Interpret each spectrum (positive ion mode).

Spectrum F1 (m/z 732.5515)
strong (>30%): 591.5328 [C38H71O4+] 732.5557 [precursor]
medium (5-30%): 184.0737 [C5H15NO4P+]
ID: The ion is C40H79NO8P+. Class: Glycerophospholipids. RT = 7.2 min

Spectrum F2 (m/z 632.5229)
strong (>30%): 313.2761 [C22H35N+•] 597.4914 [C39H65O4+ (loss of H2O + NH3)] 615.4982 [C39H67O5+ (loss of NH3)] 632.5252 [precursor]
medium (5-30%): 201.1656 267.2143 285.2242 359.2613
weak (<5%): 91.0594 131.0905 145.1001 159.1245 175.1491 187.1458 201.1755 241.1943 [C18H25+] 243.2088 257.2538
ID: The ion is C39H70NO5+. Class: Glycerolipids. RT = 7.2 min

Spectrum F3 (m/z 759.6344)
strong (>30%): 184.0739 [C5H15NO4P+] 759.6332 [precursor]
medium (5-30%): 125.0008 [C2H6O4P+] 741.6247 [C43H86N2O5P+ (loss of H2O)] 757.2094
weak (<5%): 86.0987 184.9624 618.5516
ID: sphingomyelin; SM 38:1;O2; C43H87N2O6P; [M+H]+. Only the total of carbons and double bonds is known. RT = 7.2 min

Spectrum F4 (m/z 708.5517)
strong (>30%): 363.2910 [C23H39O3+] 708.5469
medium (5-30%): 311.2357 [C22H31O+] 365.3070 [C23H41O3+] 385.2719 [C25H37O3+] 673.5208 [C45H69O4+ (loss of H2O + NH3)] 691.5213 691.5620
weak (<5%): 157.1020 181.0963 183.1148 184.0746 [C12H10NO+] 361.2655 385.2554 387.2835 567.5657 579.5229 673.5656
ID: The ion is best explained as C45H74NO5+. RT = 7.3 min

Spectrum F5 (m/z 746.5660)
strong (>30%): 605.5480 [C39H73O4+]
medium (5-30%): 184.0733 [C5H15NO4P+]
ID: The ion is C41H81NO8P+. Class: Glycerophospholipids. RT = 7.5 min

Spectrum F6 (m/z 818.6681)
strong (>30%): 638.6055 [C40H80NO4+] 656.6157 [C40H82NO5+] 818.6671 [precursor]
medium (5-30%): 282.2793 [C18H36NO+] 620.5958 [C40H78NO3+]
weak (<5%): 264.2686 300.2897 602.5842 800.6566
ID: The ion is C46H92NO10+. Class: Sphingolipids. RT = 7.5 min

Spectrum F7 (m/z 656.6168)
strong (>30%): 638.6051 [C40H80NO4+ (loss of H2O)] 656.6172 [precursor]
medium (5-30%): 282.2788 [C18H36NO+] 620.5957 [C40H78NO3+ (loss of 2 H2O)]
weak (<5%): 264.2704 265.2516 300.2890 [C18H38NO2+] 356.3510 602.5875
ID: The ion is C40H82NO5+. RT = 7.5 min

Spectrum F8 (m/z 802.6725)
strong (>30%): 622.6113 [C40H80NO3+] 640.6221 [C40H82NO4+] 802.6641
medium (5-30%): 184.0730 604.5988 [C40H78NO2+] 784.6545
weak (<5%): 264.2677 [C18H34N+] 282.2778 [C18H36NO+] 300.2897 [C18H38NO2+] 318.2990
ID: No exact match. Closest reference: HexCer 42:1;O4 ([M+H]+ 844.6872), shifted by -42.0106 (-C2H2O). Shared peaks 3, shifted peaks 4. That gives C46H91NO9 ([M+H]+). Treat the relationship as a lead only. RT = 7.6 min

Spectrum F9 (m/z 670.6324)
strong (>30%): 652.6199 [C41H82NO4+ (loss of H2O)] 670.6304 [precursor]
medium (5-30%): 264.2689 [C18H34N+] 282.2796 [C18H36NO+] 634.6136 [C41H80NO3+ (loss of 2 H2O)]
weak (<5%): 300.2887 [C18H38NO2+] 370.3735 616.5952
ID: C41H84NO5+; most likely C41H83NO5 as [M+H]+. No structure assigned. RT = 7.7 min

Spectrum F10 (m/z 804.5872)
strong (>30%): 804.5907 [precursor]
medium (5-30%): 184.0738 [C5H15NO4P+] 385.2730 420.3227 [C22H47NO4P+] 663.5678
weak (<5%): 185.0770 322.3503 335.3292 [C23H43O+] 508.2800 [C27H43NO6P+] 746.5993 786.5857 787.6631
ID: The ion is C47H83NO7P+. Class: Glycerophospholipids. RT = 7.8 min

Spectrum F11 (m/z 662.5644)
strong (>30%): 339.2893 [C21H39O3+] 363.2881 [C23H39O3+] 627.5327 [C41H71O4+ (loss of H2O + NH3)] 645.5450 [C41H73O5+ (loss of NH3)] 662.5685 [precursor]
medium (5-30%): 289.2523 [C20H33O+] 313.2779 337.2748 [C21H37O3+] 365.3046 [C23H41O3+] 644.5983
weak (<5%): 135.1147 262.2517 [C18H32N+] 271.2453 341.3032 [C21H41O3+] 342.3061 367.3181 389.3024 [C25H41O3+] 571.5035
ID: C41H76NO5+; most likely C41H72O5 as [M+NH4]+. No structure assigned. Class: Glycerolipids. RT = 7.8 min

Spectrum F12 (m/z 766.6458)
strong (>30%): 766.6508 [precursor]
medium (5-30%): 264.2684 [C18H34N+] 586.5892 [C40H76NO+] 625.5147
weak (<5%): 184.0725 [C9H12O4+•] 252.2672 [C17H34N+] 282.2788 [C18H36NO+] 340.3565 [C22H46NO+] 361.2723 [C23H37O3+] 406.3091 [C28H40NO+] 574.5895 [C39H76NO+] 588.6067 [C40H78NO+] 604.5992 [C40H78NO2+] 611.5377 764.2023
ID: C46H88NO7+; most likely C46H89NO8 as [M+H-H2O]+. No structure assigned. RT = 7.8 min

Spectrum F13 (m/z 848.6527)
strong (>30%): 848.6501 [precursor]
medium (5-30%): 184.0736 [C5H15NO4P+] 686.6558 790.6302
weak (<5%): 650.6454 666.6384 667.6398 [C46H83O2+] 668.6450 685.6542 707.5938 761.6019 830.6774 835.6550
ID: Lipid: PC O-42:6 (C50H90NO7P, [M+H]+). RT = 7.9 min

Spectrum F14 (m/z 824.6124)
strong (>30%): 641.6012 [C40H82O3P+] 683.5936 [C45H79O4+] 765.5928
medium (5-30%): 184.0733 [C5H15NO4P+] 397.3653 [C25H49O3+] 640.5992 764.5845
weak (<5%): 813.6807 822.0283
ID: The ion is C47H87NO8P+. Class: Glycerophospholipids. RT = 8.1 min

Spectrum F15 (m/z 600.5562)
strong (>30%): 313.2730 [C19H37O3+] 327.2896 [C20H39O3+] 565.5165 [C36H69O4+ (loss of H2O + NH3)]
medium (5-30%): 299.2597 [C18H35O3+] 341.3015 415.2489 600.5594 [precursor]
weak (<5%): 383.3150 439.3752 583.5256 [C36H71O5+ (loss of NH3)]
ID: [M+NH4]+ of DG 16:0_17:0, C36H70O5 (rule-based lipid annotation). RT = 8.1 min

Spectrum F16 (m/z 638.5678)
strong (>30%): 603.5319 [C39H71O4+ (loss of H2O + NH3)]
medium (5-30%): 264.2685 [C18H34N+] 337.2735 [C21H37O3+] 341.3047 [C21H41O3+] 602.5851 620.5955 638.5702 [precursor]
weak (<5%): 339.2876 621.5397
ID: [M+NH4]+ of DG 18:0_18:2, C39H72O5 (rule-based lipid annotation). RT = 8.1 min

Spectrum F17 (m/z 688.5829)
strong (>30%): 341.3049 [C21H41O3+] 387.2879 [C25H39O3+] 653.5501 [C43H73O4+ (loss of H2O + NH3)] 671.5588 [C43H75O5+ (loss of NH3)] 688.5820 [precursor]
medium (5-30%): 295.2419 [C22H31+] 313.2521 [C22H33O+] 367.3186 [C23H43O3+] 503.3072
weak (<5%): 121.1001 131.0806 133.0836 145.1058 177.1211 201.1618 215.1866 285.2186 671.5010
ID: DG 18:0_22:5, C43H74O5, [M+NH4]+; diacylglycerol by its class-specific fragments. RT = 8.1 min

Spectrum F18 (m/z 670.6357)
strong (>30%): 385.2717 652.6221 [C41H82NO4+ (loss of H2O)]
medium (5-30%): 264.2711 282.2791 [C18H36NO+] 300.2869 634.6168 [C41H80NO3+ (loss of 2 H2O)]
weak (<5%): 265.2555 268.2958 616.6151 635.5853 653.5570
ID: C41H84NO5+; most likely C41H83NO5 as [M+H]+. No structure assigned. Class: Sphingolipids. RT = 8.2 min

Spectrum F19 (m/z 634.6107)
strong (>30%): 262.2520 [C18H32N+] 616.5989 [C41H78NO2+ (loss of H2O)]
medium (5-30%): 250.2526 [C17H32N+] 280.2629 [C18H34NO+] 598.5881 [C41H76NO+ (loss of 2 H2O)] 634.6154 [precursor]
weak (<5%): 264.2695
ID: The ion is C41H80NO3+. RT = 8.3 min

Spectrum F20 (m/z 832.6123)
strong (>30%): 184.0732 [C5H15NO4P+]
medium (5-30%): 185.0774 385.2729 448.3543 814.6849
weak (<5%): 670.6490 691.5964 815.6945
ID: The ion is C49H87NO7P+. RT = 8.3 min

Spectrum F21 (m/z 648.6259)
strong (>30%): 262.2529 [C18H32N+] 630.6155 [C42H80NO2+ (loss of H2O)]
medium (5-30%): 250.2526 [C17H32N+] 264.2687 [C18H34N+] 280.2636 [C18H34NO+] 600.6054 [C41H78NO+ (loss of CH4O2)] 612.6064 [C42H78NO+ (loss of 2 H2O)] 648.6262 [precursor]
weak (<5%): 368.3889
ID: C42H82NO3+; most likely C42H81NO3 as [M+H]+. No structure assigned. Class: Sphingolipids. RT = 8.5 min

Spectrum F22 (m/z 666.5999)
strong (>30%): 337.2728 [C21H37O3+] 369.3349 [C23H45O3+] 631.5631 [C41H75O4+ (loss of H2O + NH3)] 666.5995 [precursor]
medium (5-30%): 341.3042 [C21H41O3+] 365.3039 [C23H41O3+] 648.6269 649.5729 [C41H77O5+ (loss of NH3)]
weak (<5%): 263.2355 264.2681 [C18H34N+] 630.6160
ID: Fragments are those of a diacylglycerol. Mass fits DG 18:2_20:0, C41H76O5, as [M+NH4]+. Chain lengths come from the fragments; sn-positions and double-bond positions are open. RT = 8.6 min

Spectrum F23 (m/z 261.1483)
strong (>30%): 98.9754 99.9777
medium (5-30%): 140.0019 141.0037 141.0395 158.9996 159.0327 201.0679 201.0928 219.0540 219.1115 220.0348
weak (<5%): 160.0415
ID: Unassigned. RT = 8.8 min

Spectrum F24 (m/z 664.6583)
strong (>30%): 646.6484 [C43H84NO2+ (loss of H2O)]
medium (5-30%): 264.2677 [C18H34N+] 278.2837 [C19H36N+] 628.6371 [C43H82NO+ (loss of 2 H2O)] 664.6585 [precursor]
weak (<5%): 252.2697 282.2785 292.2996 296.2926
ID: C43H86NO3+; most likely C43H85NO3 as [M+H]+. No structure assigned. Class: Sphingolipids. RT = 9.0 min

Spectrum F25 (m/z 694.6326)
strong (>30%): 397.3666 [C25H49O3+] 579.5298 659.5966 [C43H79O4+ (loss of H2O + NH3)] 676.6600 694.6335 [precursor]
medium (5-30%): 292.3002 [C20H38N+] 337.2740 [C21H37O3+] 658.6514
weak (<5%): 263.2376 264.2697 646.6384 646.6639 677.6115
ID: Lipid: DG 18:2_22:0 (C43H80O5, [M+NH4]+). Double-bond positions are not determined. RT = 9.0 min

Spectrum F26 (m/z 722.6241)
strong (>30%): 603.5325 [C39H71O4+] 722.6244 [precursor]
medium (5-30%): 421.3302 [C26H45O4+] 423.3461 [C26H47O4+] 425.3606 [C26H49O4+]
weak (<5%): 59.0633 184.0736 185.0761 263.2352 339.2926 359.2590 581.5396 607.5557 617.5505 623.6530 687.6235 704.6890 705.6092
ID: Level 3: TG 41:2 | C44H80O6 | [M+NH4]+. RT = 9.1 min

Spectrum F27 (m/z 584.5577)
strong (>30%): 283.2629 [C18H35O2+] 311.2963 [C20H39O2+] 584.5600 [precursor]
medium (5-30%): 497.2956
weak (<5%): 222.9919 225.0099 285.7228 507.3581
ID: The ion is C36H74NO4+. Class: Fatty Acyls. RT = 9.2 min

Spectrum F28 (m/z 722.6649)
strong (>30%): 687.6242 [C45H83O4+ (loss of H2O + NH3)] 722.6620 [precursor]
medium (5-30%): 337.2718 [C21H37O3+] 339.2899 [C21H39O3+] 365.3029 [C23H41O3+] 423.3832 [C27H51O3+] 425.3974 [C27H53O3+] 705.6309
weak (<5%): 184.0709 313.2749 397.3601 449.4007 [C29H53O3+] 451.4143 581.5225 705.4862
ID: C45H88NO5+; most likely C45H84O5 as [M+NH4]+. No structure assigned. Class: Glycerolipids. RT = 9.3 min

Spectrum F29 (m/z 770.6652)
strong (>30%): 425.3994 [C27H53O3+] 629.5396 [C40H71NO4+•] 770.6627 [precursor]
medium (5-30%): 184.0733 [C9H12O4+•] 311.2299 627.5312 [C41H71O4+] 628.5317 [C40H70NO4+] 705.4438 711.5274 735.6081 735.6458 753.6418 [C49H85O5+ (loss of NH3)]
weak (<5%): 293.2216 342.3200 343.3127 385.2835 443.3091 735.6255
ID: The ion is C49H88NO5+. Class: Glycerolipids. RT = 9.3 min

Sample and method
Source: Mus musculus
Health: diabetic
Enos background: +/+
Genotype: db/db
Material: kidney
Dataset: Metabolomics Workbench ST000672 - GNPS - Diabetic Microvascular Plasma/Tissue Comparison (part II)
